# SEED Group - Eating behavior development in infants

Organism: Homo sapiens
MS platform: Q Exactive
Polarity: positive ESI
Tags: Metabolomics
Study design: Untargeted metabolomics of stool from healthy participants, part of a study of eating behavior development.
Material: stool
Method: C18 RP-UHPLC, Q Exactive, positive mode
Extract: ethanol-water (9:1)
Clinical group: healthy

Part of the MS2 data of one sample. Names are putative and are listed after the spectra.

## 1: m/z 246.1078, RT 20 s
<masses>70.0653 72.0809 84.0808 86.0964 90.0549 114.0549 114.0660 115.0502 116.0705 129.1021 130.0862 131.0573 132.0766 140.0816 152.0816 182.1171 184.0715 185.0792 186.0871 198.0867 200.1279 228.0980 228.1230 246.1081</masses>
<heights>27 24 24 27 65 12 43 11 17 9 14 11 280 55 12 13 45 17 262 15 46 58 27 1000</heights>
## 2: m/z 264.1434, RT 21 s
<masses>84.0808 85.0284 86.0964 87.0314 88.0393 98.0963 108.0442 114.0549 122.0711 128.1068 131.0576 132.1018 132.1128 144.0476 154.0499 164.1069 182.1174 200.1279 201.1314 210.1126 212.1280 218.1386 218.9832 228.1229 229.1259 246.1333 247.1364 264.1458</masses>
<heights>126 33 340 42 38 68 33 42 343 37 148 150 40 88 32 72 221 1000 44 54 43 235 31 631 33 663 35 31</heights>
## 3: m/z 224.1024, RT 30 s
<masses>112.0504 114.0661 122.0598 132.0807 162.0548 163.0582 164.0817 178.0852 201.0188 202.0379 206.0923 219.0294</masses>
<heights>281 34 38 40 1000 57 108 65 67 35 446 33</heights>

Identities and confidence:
1 (246.1078): The ion is C9H16N3O5+.
Peaks: 70.0653 = C4H8N+; 72.0809 = C4H10N+; 84.0808 = C5H10N+; 86.0964 = C5H12N+; 90.0549 = C3H8NO2+; 114.0549 = C5H8NO2+; 114.0660 = C4H8N3O+; 116.0705 = C5H10NO2+; 130.0862 = C6H12NO2+; 132.0766 = C4H10N3O2+; 140.0816 = C6H10N3O+; 152.0816 = C7H10N3O+ (loss of C2H6O4); 184.0715 = C7H10N3O3+ (loss of C2H6O2); 186.0871 = C7H12N3O3+ (loss of C2H4O2); 198.0867 = C8H12N3O3+ (loss of CH4O2); 228.0980 = C9H14N3O4+ (loss of H2O); 246.1081 = C9H16N3O5+ precursor
2 (264.1434): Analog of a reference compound (CC(C)(C)C(N)C(=O)OCC(=O)C(O)C(O)C(O)CO); mass difference -30.0106, -CH2O. Formula C11H21NO6, [M+H]+. The link is tentative.
Peaks: 84.0808 = C5H10N+; 85.0284 = C4H5O2+; 86.0964 = C5H12N+; 98.0963 = C6H12N+; 128.1068 = C7H14NO+; 132.1018 = C6H14NO2+; 164.1069 = C10H14NO+; 182.1174 = C10H16NO2+ (loss of CH6O4); 200.1279 = C10H18NO3+ (loss of CH2O2 + H2O); 210.1126 = C11H16NO3+ (loss of 3 H2O); 218.1386 = C10H20NO4+ (loss of CH2O2); 228.1229 = C11H18NO4+ (loss of 2 H2O); 246.1333 = C11H20NO5+ (loss of H2O); 264.1458 = C11H22NO6+ precursor
3 (224.1024): The ion is C10H14N3O3+.
Peaks: 112.0504 = C4H6N3O+; 162.0548 = C9H8NO2+ (loss of CH6N2O); 164.0817 = C8H10N3O+ (loss of C2H4O2); 206.0923 = C10H12N3O2+ (loss of H2O)
